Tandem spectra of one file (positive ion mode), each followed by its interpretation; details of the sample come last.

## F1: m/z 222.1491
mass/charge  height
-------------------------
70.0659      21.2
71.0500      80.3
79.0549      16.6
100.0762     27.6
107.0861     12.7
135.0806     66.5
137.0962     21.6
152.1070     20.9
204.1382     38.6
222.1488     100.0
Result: Ion formula C13H20NO2+; adduct and structure open. Energy setting: 27.5.
Peak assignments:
- 222.1488 C13H20NO2+ precursor
- 204.1382 C13H18NO+ (H2O lost)
- 152.1070 C9H14NO+ (C4H6O lost)
- 137.0962 C9H13O+ (C4H7NO lost)
- 135.0806 C9H11O+ (C4H9NO lost)
- 107.0861 C8H11+
- 100.0762 C5H10NO+
- 79.0549 C6H7+
- 71.0500 C4H7O+
- 70.0659 C4H8N+

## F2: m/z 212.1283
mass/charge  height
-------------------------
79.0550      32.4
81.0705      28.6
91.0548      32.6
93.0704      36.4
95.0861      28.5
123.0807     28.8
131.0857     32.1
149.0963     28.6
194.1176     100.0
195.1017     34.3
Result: Ion formula C11H18NO3+; adduct and structure open. Energy setting: 27.5.
Peak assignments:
- 195.1017 C11H15O3+ (NH3 lost)
- 194.1176 C11H16NO2+ (H2O lost)
- 149.0963 C10H13O+ (CH5NO2 lost)
- 131.0857 C10H11+ (CH7NO3 lost)
- 123.0807 C8H11O+ (C3H7NO2 lost)
- 95.0861 C7H11+
- 93.0704 C7H9+
- 91.0548 C7H7+
- 81.0705 C6H9+
- 79.0550 C6H7+

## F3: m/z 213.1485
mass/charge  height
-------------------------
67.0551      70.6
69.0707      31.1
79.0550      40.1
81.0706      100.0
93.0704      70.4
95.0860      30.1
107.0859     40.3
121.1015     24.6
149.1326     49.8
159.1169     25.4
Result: Ion formula C12H21O3+; adduct and structure open. Energy setting: 27.5.
Possible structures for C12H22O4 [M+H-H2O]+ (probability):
- Dodecanedioic acid, O=C(O)CCCCCCCCCCC(=O)O, p=0.13
- none of these, p=0.87
Peak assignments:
- 159.1169 C12H15+ (3 H2O lost)
- 149.1326 C11H17+ (CH2O2 + H2O lost)
- 121.1015 C9H13+ (C3H8O3 lost)
- 107.0859 C8H11+
- 95.0860 C7H11+
- 93.0704 C7H9+
- 81.0706 C6H9+
- 79.0550 C6H7+
- 69.0707 C5H9+
- 67.0551 C5H7+

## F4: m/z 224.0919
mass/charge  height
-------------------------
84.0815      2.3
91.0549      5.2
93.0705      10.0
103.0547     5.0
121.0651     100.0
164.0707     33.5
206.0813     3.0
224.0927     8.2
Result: Ion formula C11H14NO4+; adduct and structure open. Likely class: Phenols. Energy setting: 27.5.
Peak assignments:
- 224.0927 C11H14NO4+ precursor
- 164.0707 C9H10NO2+ (C2H4O2 lost)
- 121.0651 C8H9O+
- 103.0547 C8H7+
- 93.0705 C7H9+
- 91.0549 C7H7+

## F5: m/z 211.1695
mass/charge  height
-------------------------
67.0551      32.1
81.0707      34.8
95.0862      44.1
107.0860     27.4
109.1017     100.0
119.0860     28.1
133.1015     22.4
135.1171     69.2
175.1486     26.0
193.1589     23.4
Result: C13H23O2+; most likely C13H22O2 as [M+H]+. No structure assigned. Energy setting: 27.5.
Peak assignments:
- 193.1589 C13H21O+ (H2O lost)
- 175.1486 C13H19+ (2 H2O lost)
- 135.1171 C10H15+ (C3H8O2 lost)
- 133.1015 C10H13+ (C3H10O2 lost)
- 109.1017 C8H13+
- 107.0860 C8H11+
- 95.0862 C7H11+
- 81.0707 C6H9+
- 67.0551 C5H7+

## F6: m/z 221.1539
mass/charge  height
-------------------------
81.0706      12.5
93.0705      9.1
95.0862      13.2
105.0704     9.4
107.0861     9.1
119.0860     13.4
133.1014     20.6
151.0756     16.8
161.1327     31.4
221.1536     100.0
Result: Ion formula C14H21O2+; adduct and structure open. Energy setting: 27.5.
Peak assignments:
- 221.1536 C14H21O2+ precursor
- 161.1327 C12H17+ (C2H4O2 lost)
- 151.0756 C9H11O2+ (C5H10 lost)
- 133.1014 C10H13+ (C4H8O2 lost)
- 119.0860 C9H11+
- 107.0861 C8H11+
- 105.0704 C8H9+
- 95.0862 C7H11+
- 93.0705 C7H9+
- 81.0706 C6H9+

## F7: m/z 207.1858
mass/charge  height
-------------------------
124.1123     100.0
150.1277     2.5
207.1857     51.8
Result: Ion formula C13H23N2+; adduct and structure open. Energy setting: 27.5.
Peak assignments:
- 207.1857 C13H23N2+ precursor
- 124.1123 C8H14N+ (C5H9N lost)

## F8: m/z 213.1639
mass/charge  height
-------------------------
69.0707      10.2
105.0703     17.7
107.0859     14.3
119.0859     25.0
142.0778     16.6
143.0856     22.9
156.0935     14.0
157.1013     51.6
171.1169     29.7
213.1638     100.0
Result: Ion formula C16H21+; adduct and structure open. Energy setting: 27.5.
Peak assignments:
- 213.1638 C16H21+ precursor
- 171.1169 C13H15+ (C3H6 lost)
- 157.1013 C12H13+ (C4H8 lost)
- 156.0935 C12H12+•
- 143.0856 C11H11+ (C5H10 lost)
- 142.0778 C11H10+•
- 119.0859 C9H11+ (C7H10 lost)
- 107.0859 C8H11+
- 105.0703 C8H9+
- 69.0707 C5H9+

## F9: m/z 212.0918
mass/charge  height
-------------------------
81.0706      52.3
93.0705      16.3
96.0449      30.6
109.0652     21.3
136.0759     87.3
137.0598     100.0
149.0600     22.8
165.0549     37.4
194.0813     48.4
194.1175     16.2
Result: Ion formula C10H14NO4+; adduct and structure open. Energy setting: 27.5.
Peak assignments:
- 194.0813 C10H12NO3+ (H2O lost)
- 165.0549 C9H9O3+ (CH5NO lost)
- 149.0600 C9H9O2+ (CH5NO2 lost)
- 137.0598 C8H9O2+ (C2H5NO2 lost)
- 136.0759 C8H10NO+ (C2H4O3 lost)
- 109.0652 C7H9O+
- 96.0449 C5H6NO+
- 93.0705 C7H9+
- 81.0706 C6H9+

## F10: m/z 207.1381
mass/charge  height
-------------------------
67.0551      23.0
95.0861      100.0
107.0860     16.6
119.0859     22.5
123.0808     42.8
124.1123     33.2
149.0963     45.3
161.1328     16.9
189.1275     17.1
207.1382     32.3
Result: Ion formula C13H19O2+; adduct and structure open. Energy setting: 27.5.
Possible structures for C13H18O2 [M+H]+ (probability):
- 4-Oxo-b-ionone, CC(=O)C=CC1=C(C)C(=O)CCC1(C)C, p=0.08
- 3,5,5-trimethyl-4-[(E)-3-oxobut-1-enyl]cyclohex-2-en-1-one, CC(=O)C=CC1C(C)=CC(=O)CC1(C)C, p=0.05
- none of these, p=0.87
Peak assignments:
- 207.1382 C13H19O2+ precursor
- 189.1275 C13H17O+ (H2O lost)
- 161.1328 C12H17+ (CH2O2 lost)
- 149.0963 C10H13O+ (C3H6O lost)
- 123.0808 C8H11O+ (C5H8O lost)
- 119.0859 C9H11+ (C4H8O2 lost)
- 107.0860 C8H11+
- 95.0861 C7H11+
- 67.0551 C5H7+

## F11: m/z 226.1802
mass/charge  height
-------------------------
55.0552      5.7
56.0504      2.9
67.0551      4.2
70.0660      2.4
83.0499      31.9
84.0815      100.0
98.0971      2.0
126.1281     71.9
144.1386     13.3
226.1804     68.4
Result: C13H24NO2+; most likely C13H23NO2 as [M+H]+. No structure assigned. Energy setting: 27.5.
Possible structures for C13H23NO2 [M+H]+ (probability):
- CC=C(C)C(=O)OC(C)CC1CCCCN1 (in silico), p=0.12
- none of these, p=0.88
Peak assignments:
- 226.1804 C13H24NO2+ precursor
- 144.1386 C8H18NO+ (C5H6O lost)
- 126.1281 C8H16N+
- 84.0815 C5H10N+
- 83.0499 C5H7O+
- 67.0551 C5H7+
- 55.0552 C4H7+

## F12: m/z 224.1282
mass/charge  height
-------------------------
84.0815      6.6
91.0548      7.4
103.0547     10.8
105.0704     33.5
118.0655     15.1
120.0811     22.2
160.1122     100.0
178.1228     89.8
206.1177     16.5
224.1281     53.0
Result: Ion formula C12H18NO3+; adduct and structure open. Energy setting: 27.5.
Peak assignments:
- 224.1281 C12H18NO3+ precursor
- 206.1177 C12H16NO2+ (H2O lost)
- 178.1228 C11H16NO+ (CH2O2 lost)
- 160.1122 C11H14N+ (CH2O2 + H2O lost)
- 120.0811 C8H10N+
- 118.0655 C8H8N+
- 105.0704 C8H9+
- 103.0547 C8H7+
- 91.0548 C7H7+
- 84.0815 C5H10N+

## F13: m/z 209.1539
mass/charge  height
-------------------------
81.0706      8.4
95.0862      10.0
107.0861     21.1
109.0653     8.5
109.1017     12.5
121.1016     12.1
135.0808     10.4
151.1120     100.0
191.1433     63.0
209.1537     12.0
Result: Ion formula C13H21O2+; adduct and structure open. Energy setting: 27.5.
Peak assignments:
- 209.1537 C13H21O2+ precursor
- 191.1433 C13H19O+ (H2O lost)
- 151.1120 C10H15O+ (C3H6O lost)
- 135.0808 C9H11O+ (C4H10O lost)
- 121.1016 C9H13+ (C4H8O2 lost)
- 109.1017 C8H13+
- 109.0653 C7H9O+
- 107.0861 C8H11+
- 95.0862 C7H11+
- 81.0706 C6H9+

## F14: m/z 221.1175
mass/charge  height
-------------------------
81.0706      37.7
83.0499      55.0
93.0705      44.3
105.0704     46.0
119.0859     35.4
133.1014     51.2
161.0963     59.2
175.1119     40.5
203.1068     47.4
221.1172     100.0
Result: Ion formula C13H17O3+; adduct and structure open. Energy setting: 27.5.
Peak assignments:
- 221.1172 C13H17O3+ precursor
- 203.1068 C13H15O2+ (H2O lost)
- 175.1119 C12H15O+ (CH2O2 lost)
- 161.0963 C11H13O+ (C2H4O2 lost)
- 133.1014 C10H13+ (C3H4O3 lost)
- 119.0859 C9H11+
- 105.0704 C8H9+
- 93.0705 C7H9+
- 83.0499 C5H7O+
- 81.0706 C6H9+

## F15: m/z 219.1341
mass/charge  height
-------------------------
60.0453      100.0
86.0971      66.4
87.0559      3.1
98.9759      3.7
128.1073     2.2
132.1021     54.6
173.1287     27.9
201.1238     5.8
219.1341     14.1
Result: [M+H]+ of Serylleucine (C9H18N2O4); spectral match. CC(C)CC(NC(=O)C(N)CO)C(=O)O No standard was run, so an isomer is possible. Energy setting: 27.5.
Peak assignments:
- 219.1341 C9H19N2O4+ precursor
- 201.1238 C9H17N2O3+ (H2O lost)
- 173.1287 C8H17N2O2+ (CH2O2 lost)
- 132.1021 C6H14NO2+ (C3H5NO2 lost)
- 128.1073 C7H14NO+ (C2H5NO3 lost)
- 87.0559 C3H7N2O+
- 86.0971 C5H12N+
- 60.0453 C2H6NO+

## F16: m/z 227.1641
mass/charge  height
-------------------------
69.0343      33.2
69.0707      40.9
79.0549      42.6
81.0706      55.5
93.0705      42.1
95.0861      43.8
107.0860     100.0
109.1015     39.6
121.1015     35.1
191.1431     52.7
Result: C13H23O3+; most likely C13H22O3 as [M+H]+. No structure assigned. Energy setting: 27.5.
Peak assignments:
- 191.1431 C13H19O+ (2 H2O lost)
- 121.1015 C9H13+
- 109.1015 C8H13+
- 107.0860 C8H11+
- 95.0861 C7H11+
- 93.0705 C7H9+
- 81.0706 C6H9+
- 79.0549 C6H7+
- 69.0707 C5H9+
- 69.0343 C4H5O+

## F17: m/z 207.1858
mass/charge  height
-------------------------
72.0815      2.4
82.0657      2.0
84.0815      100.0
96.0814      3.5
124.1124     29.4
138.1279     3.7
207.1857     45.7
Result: C13H23N2+; most likely C13H22N2 as [M+H]+. No structure assigned. Energy setting: 27.5.
Peak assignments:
- 207.1857 C13H23N2+ precursor
- 124.1124 C8H14N+ (C5H9N lost)
- 84.0815 C5H10N+

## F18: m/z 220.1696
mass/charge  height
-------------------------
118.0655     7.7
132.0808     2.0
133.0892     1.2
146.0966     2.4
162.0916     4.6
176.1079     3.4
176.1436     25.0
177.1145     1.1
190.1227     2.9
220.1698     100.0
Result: C14H22NO+; most likely C14H21NO as [M+H]+. No structure assigned. Energy setting: 27.5.
Possible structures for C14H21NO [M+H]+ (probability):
- 4-(4-butylphenyl)morpholine, CCCCc1ccc(N2CCOCC2)cc1, p=0.14
- 4-[4-(2-methylpropyl)phenyl]morpholine, CC(C)Cc1ccc(N2CCOCC2)cc1, p=0.05
- 4-[3-(2-methylpropyl)phenyl]morpholine, CC(C)Cc1cccc(N2CCOCC2)c1, p=0.04
- none of these, p=0.77
Peak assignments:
- 220.1698 C14H22NO+ precursor
- 190.1227 C12H16NO+ (C2H6 lost)
- 176.1436 C12H18N+ (C2H4O lost)
- 176.1079 C11H14NO+ (C3H8 lost)
- 162.0916 C10H12NO+ (C4H10 lost)
- 146.0966 C10H12N+ (C4H10O lost)
- 132.0808 C9H10N+ (C5H12O lost)
- 118.0655 C8H8N+

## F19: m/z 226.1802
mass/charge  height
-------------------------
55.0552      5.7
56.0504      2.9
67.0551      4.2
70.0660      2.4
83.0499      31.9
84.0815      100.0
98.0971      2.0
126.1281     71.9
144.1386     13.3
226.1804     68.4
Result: C13H24NO2+; most likely C13H23NO2 as [M+H]+. No structure assigned. Energy setting: 27.5.
Possible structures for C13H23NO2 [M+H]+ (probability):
- CC=C(C)C(=O)OC(C)CC1CCCCN1 (in silico), p=0.12
- none of these, p=0.88
Peak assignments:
- 226.1804 C13H24NO2+ precursor
- 144.1386 C8H18NO+ (C5H6O lost)
- 126.1281 C8H16N+
- 84.0815 C5H10N+
- 83.0499 C5H7O+
- 67.0551 C5H7+
- 55.0552 C4H7+

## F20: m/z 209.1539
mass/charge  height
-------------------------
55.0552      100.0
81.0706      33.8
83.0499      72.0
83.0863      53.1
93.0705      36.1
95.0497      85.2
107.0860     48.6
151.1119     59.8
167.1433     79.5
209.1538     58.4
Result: Ion formula C13H21O2+; adduct and structure open. Energy setting: 27.5.
Peak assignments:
- 209.1538 C13H21O2+ precursor
- 167.1433 C11H19O+ (C2H2O lost)
- 151.1119 C10H15O+ (C3H6O lost)
- 107.0860 C8H11+
- 95.0497 C6H7O+
- 93.0705 C7H9+
- 83.0863 C6H11+
- 83.0499 C5H7O+
- 81.0706 C6H9+
- 55.0552 C4H7+

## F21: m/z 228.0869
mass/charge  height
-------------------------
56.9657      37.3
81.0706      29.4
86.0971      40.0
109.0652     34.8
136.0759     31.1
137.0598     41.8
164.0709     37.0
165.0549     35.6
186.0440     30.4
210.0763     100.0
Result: C10H14NO5+; most likely C10H13NO5 as [M+H]+. No structure assigned. Energy setting: 27.5.
Peak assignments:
- 210.0763 C10H12NO4+ (H2O lost)
- 165.0549 C9H9O3+ (CH5NO2 lost)
- 164.0709 C9H10NO2+ (CH2O2 + H2O lost)
- 137.0598 C8H9O2+ (C2H5NO3 lost)
- 136.0759 C8H10NO+ (C2H4O4 lost)
- 109.0652 C7H9O+
- 81.0706 C6H9+

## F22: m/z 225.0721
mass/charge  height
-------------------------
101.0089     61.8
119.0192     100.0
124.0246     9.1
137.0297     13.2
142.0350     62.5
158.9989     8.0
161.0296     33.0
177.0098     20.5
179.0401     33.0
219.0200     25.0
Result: No confident match or formula. Energy setting: 27.5.

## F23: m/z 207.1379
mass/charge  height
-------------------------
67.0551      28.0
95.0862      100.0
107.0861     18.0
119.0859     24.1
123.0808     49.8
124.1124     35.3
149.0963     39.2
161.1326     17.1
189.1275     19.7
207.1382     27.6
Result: Ion formula C13H19O2+; adduct and structure open. Energy setting: 27.5.
Possible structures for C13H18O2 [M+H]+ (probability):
- 4-Oxo-b-ionone, CC(=O)C=CC1=C(C)C(=O)CCC1(C)C, p=0.08
- 3,5,5-trimethyl-4-[(E)-3-oxobut-1-enyl]cyclohex-2-en-1-one, CC(=O)C=CC1C(C)=CC(=O)CC1(C)C, p=0.05
- none of these, p=0.87
Peak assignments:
- 207.1382 C13H19O2+ precursor
- 189.1275 C13H17O+ (H2O lost)
- 161.1326 C12H17+ (CH2O2 lost)
- 149.0963 C10H13O+ (C3H6O lost)
- 123.0808 C8H11O+ (C5H8O lost)
- 119.0859 C9H11+ (C4H8O2 lost)
- 107.0861 C8H11+
- 95.0862 C7H11+
- 67.0551 C5H7+

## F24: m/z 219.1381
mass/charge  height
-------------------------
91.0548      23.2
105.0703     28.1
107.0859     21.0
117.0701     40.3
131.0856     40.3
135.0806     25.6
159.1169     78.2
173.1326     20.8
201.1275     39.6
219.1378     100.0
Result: Ion formula C14H19O2+; adduct and structure open. Energy setting: 27.5.
Peak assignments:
- 219.1378 C14H19O2+ precursor
- 201.1275 C14H17O+ (H2O lost)
- 173.1326 C13H17+ (CH2O2 lost)
- 159.1169 C12H15+ (C2H4O2 lost)
- 135.0806 C9H11O+ (C5H8O lost)
- 131.0856 C10H11+ (C4H8O2 lost)
- 117.0701 C9H9+
- 107.0859 C8H11+
- 105.0703 C8H9+
- 91.0548 C7H7+

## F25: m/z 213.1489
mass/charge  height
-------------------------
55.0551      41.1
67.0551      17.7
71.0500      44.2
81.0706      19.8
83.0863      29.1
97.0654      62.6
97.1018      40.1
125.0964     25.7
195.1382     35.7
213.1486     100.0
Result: Ion formula C12H21O3+; adduct and structure open. Energy setting: 27.5.
Peak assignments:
- 213.1486 C12H21O3+ precursor
- 195.1382 C12H19O2+ (H2O lost)
- 125.0964 C8H13O+ (C4H8O2 lost)
- 97.1018 C7H13+
- 97.0654 C6H9O+
- 83.0863 C6H11+
- 81.0706 C6H9+
- 71.0500 C4H7O+
- 67.0551 C5H7+
- 55.0551 C4H7+

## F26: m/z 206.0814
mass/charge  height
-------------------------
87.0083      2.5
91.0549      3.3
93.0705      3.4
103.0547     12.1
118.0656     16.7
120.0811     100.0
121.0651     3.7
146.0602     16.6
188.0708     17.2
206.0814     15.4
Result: Ion formula C11H12NO3+; adduct and structure open. Energy setting: 27.5.
Possible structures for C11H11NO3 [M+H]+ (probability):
- 3-(2,3-dihydroindol-1-yl)-3-oxopropanoic acid, O=C(O)CC(=O)N1CCc2ccccc21, p=0.12
- O=C(O)CC(=O)NC=Cc1ccccc1 (in silico), p=0.03
- none of these, p=0.85
Peak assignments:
- 206.0814 C11H12NO3+ precursor
- 188.0708 C11H10NO2+ (H2O lost)
- 146.0602 C9H8NO+ (C2H4O2 lost)
- 120.0811 C8H10N+ (C3H2O3 lost)
- 118.0656 C8H8N+ (C3H4O3 lost)
- 103.0547 C8H7+

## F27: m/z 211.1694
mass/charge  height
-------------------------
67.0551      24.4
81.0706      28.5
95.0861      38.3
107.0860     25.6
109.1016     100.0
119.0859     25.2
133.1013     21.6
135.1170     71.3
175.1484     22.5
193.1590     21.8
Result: Ion formula C13H23O2+; adduct and structure open. Energy setting: 27.5.
Peak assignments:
- 193.1590 C13H21O+ (H2O lost)
- 175.1484 C13H19+ (2 H2O lost)
- 135.1170 C10H15+ (C3H8O2 lost)
- 133.1013 C10H13+ (C3H10O2 lost)
- 109.1016 C8H13+
- 107.0860 C8H11+
- 95.0861 C7H11+
- 81.0706 C6H9+
- 67.0551 C5H7+

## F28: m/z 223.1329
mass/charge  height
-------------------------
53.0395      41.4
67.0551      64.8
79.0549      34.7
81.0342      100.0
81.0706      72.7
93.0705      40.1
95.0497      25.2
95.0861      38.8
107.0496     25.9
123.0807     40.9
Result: Ion formula C13H19O3+; adduct and structure open. Energy setting: 27.5.
Peak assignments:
- 123.0807 C8H11O+
- 107.0496 C7H7O+
- 95.0861 C7H11+
- 95.0497 C6H7O+
- 93.0705 C7H9+
- 81.0706 C6H9+
- 81.0342 C5H5O+
- 79.0549 C6H7+
- 67.0551 C5H7+
- 53.0395 C4H5+

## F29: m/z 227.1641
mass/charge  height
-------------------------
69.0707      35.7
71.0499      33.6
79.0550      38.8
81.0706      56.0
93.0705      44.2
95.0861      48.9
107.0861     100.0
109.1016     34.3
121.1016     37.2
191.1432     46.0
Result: C13H23O3+; most likely C13H22O3 as [M+H]+. No structure assigned. Energy setting: 27.5.
Peak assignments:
- 191.1432 C13H19O+ (2 H2O lost)
- 121.1016 C9H13+
- 109.1016 C8H13+
- 107.0861 C8H11+
- 95.0861 C7H11+
- 93.0705 C7H9+
- 81.0706 C6H9+
- 79.0550 C6H7+
- 71.0499 C4H7O+
- 69.0707 C5H9+

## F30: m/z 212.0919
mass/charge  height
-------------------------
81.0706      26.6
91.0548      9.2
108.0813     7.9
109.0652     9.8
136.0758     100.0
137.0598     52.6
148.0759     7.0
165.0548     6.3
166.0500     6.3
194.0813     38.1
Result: Ion formula C10H14NO4+; adduct and structure open. Energy setting: 27.5.
Peak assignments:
- 194.0813 C10H12NO3+ (H2O lost)
- 166.0500 C8H8NO3+ (C2H6O lost)
- 165.0548 C9H9O3+ (CH5NO lost)
- 148.0759 C9H10NO+ (CH2O2 + H2O lost)
- 137.0598 C8H9O2+ (C2H5NO2 lost)
- 136.0758 C8H10NO+ (C2H4O3 lost)
- 109.0652 C7H9O+
- 108.0813 C7H10N+
- 91.0548 C7H7+
- 81.0706 C6H9+

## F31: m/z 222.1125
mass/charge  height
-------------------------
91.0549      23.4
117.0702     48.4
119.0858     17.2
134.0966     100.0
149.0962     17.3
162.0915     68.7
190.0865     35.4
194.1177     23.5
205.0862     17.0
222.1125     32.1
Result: Ion formula C12H16NO3+; adduct and structure open. Energy setting: 27.5.
Peak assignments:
- 222.1125 C12H16NO3+ precursor
- 205.0862 C12H13O3+ (NH3 lost)
- 194.1177 C11H16NO2+ (CO lost)
- 190.0865 C11H12NO2+ (CH4O lost)
- 162.0915 C10H12NO+ (C2H4O2 lost)
- 149.0962 C10H13O+ (C2H3NO2 lost)
- 134.0966 C9H12N+ (C3H4O3 lost)
- 119.0858 C9H11+
- 117.0702 C9H9+
- 91.0549 C7H7+

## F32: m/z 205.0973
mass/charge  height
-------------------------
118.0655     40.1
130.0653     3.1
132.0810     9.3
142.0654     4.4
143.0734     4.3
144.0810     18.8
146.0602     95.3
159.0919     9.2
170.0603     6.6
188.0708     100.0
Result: [M+H]+ of Tryptophan (C11H12N2O2); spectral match. OC(=O)C(N)Cc1c[nH]c2ccccc12. Energy setting: 27.5.
Peak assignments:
- 188.0708 C11H10NO2+ (NH3 lost)
- 170.0603 C11H8NO+ (H2O + NH3 lost)
- 159.0919 C10H11N2+ tryptophan immonium
- 146.0602 C9H8NO+ (C2H5NO lost)
- 144.0810 C10H10N+ (CH3NO2 lost)
- 142.0654 C10H8N+ (CH5NO2 lost)
- 132.0810 C9H10N+ from *Cc1c[nH]c2ccccc12
- 130.0653 C9H8N+ indolylmethyl (quinolinium)
- 118.0655 C8H8N+ from *c1c[nH]c2ccccc12

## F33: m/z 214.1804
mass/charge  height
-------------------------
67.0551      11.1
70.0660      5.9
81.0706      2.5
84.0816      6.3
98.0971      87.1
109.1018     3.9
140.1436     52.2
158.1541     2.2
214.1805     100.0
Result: C12H24NO2+; most likely C12H23NO2 as [M+H]+. No structure assigned. Energy setting: 27.5.
Possible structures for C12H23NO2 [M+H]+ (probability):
- CCC(=O)OC(C)CC1CCCCN1C (in silico), p=0.18
- none of these, p=0.82
Peak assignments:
- 214.1805 C12H24NO2+ precursor
- 140.1436 C9H18N+ (C3H6O2 lost)
- 109.1018 C8H13+
- 98.0971 C6H12N+
- 84.0816 C5H10N+
- 70.0660 C4H8N+
- 67.0551 C5H7+

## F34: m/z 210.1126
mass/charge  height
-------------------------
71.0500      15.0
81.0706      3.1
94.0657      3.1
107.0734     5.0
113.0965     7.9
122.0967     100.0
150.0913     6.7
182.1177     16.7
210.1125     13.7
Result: C11H16NO3+; most likely C11H15NO3 as [M+H]+. No structure assigned. Energy setting: 27.5.
Possible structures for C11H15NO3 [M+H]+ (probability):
- methyl 2-(3-formyl-2,5-dimethylpyrrol-1-yl)propanoate, COC(=O)C(C)n1c(C)cc(C=O)c1C, p=0.11
- 2-(5-formyl-2,4-dimethyl-1H-pyrrol-3-yl)ethyl acetate, CC(=O)OCCc1c(C)[nH]c(C=O)c1C, p=0.03
- none of these, p=0.86
Peak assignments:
- 210.1125 C11H16NO3+ precursor
- 182.1177 C10H16NO2+ (CO lost)
- 150.0913 C9H12NO+ (C2H4O2 lost)
- 122.0967 C8H12N+ (C3H4O3 lost)
- 113.0965 C7H13O+ (C4H3NO2 lost)
- 71.0500 C4H7O+

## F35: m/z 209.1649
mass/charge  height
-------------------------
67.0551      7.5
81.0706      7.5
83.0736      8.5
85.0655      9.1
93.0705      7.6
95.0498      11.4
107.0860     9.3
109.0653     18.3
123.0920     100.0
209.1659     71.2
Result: C12H21N2O+; most likely C12H20N2O as [M+H]+. No structure assigned. Energy setting: 27.5.
Peak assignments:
- 209.1659 C12H21N2O+ precursor
- 123.0920 C7H11N2+ (C5H10O lost)
- 109.0653 C7H9O+
- 107.0860 C8H11+
- 95.0498 C6H7O+
- 93.0705 C7H9+
- 85.0655 C5H9O+
- 81.0706 C6H9+
- 67.0551 C5H7+

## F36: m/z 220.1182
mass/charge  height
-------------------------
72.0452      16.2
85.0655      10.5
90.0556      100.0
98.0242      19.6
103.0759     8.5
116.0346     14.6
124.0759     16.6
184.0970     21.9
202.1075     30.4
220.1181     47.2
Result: pantothenic acid, C9H17NO5, [M+H]+, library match (level 2). SMILES CC(C)(CO)C(O)C(=O)NCCC(=O)O. Energy setting: 27.5.
Peak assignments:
- 220.1181 C9H18NO5+ precursor
- 202.1075 C9H16NO4+ (H2O lost)
- 184.0970 C9H14NO3+ (2 H2O lost)
- 124.0759 C7H10NO+ (C2H8O4 lost)
- 116.0346 C4H6NO3+ from *C(=O)NCCC(=O)O
- 103.0759 C5H11O2+ from *C(O)C(C)(C)CO
- 98.0242 C4H4NO2+
- 90.0556 C3H8NO2+
- 85.0655 C5H9O+
- 72.0452 C3H6NO+

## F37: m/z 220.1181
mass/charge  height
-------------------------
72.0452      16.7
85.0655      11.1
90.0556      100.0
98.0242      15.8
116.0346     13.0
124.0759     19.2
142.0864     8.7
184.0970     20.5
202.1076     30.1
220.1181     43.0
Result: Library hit: pantothenic acid; C9H17NO5; [M+H]+; CC(C)(CO)C(O)C(=O)NCCC(=O)O. Energy setting: 27.5.
Peak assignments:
- 220.1181 C9H18NO5+ precursor
- 202.1076 C9H16NO4+ (H2O lost)
- 184.0970 C9H14NO3+ (2 H2O lost)
- 142.0864 C7H12NO2+ (C2H6O3 lost)
- 124.0759 C7H10NO+ (C2H8O4 lost)
- 116.0346 C4H6NO3+ from *C(=O)NCCC(=O)O
- 98.0242 C4H4NO2+
- 90.0556 C3H8NO2+
- 85.0655 C5H9O+
- 72.0452 C3H6NO+

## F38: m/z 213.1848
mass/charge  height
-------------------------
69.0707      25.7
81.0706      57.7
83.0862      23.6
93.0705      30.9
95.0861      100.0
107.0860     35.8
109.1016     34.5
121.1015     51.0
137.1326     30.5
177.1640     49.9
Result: The ion is best explained as C13H25O2+. Energy setting: 27.5.
Peak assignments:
- 177.1640 C13H21+ (2 H2O lost)
- 137.1326 C10H17+ (C3H8O2 lost)
- 109.1016 C8H13+
- 107.0860 C8H11+
- 95.0861 C7H11+
- 93.0705 C7H9+
- 83.0862 C6H11+
- 81.0706 C6H9+
- 69.0707 C5H9+

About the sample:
Species named by the depositors: Sedum alfredii
Mass spectrometer: Q Exactive
Dataset: Reference metabolome of Sedum alfredii, several tissues, redundant spectra removed
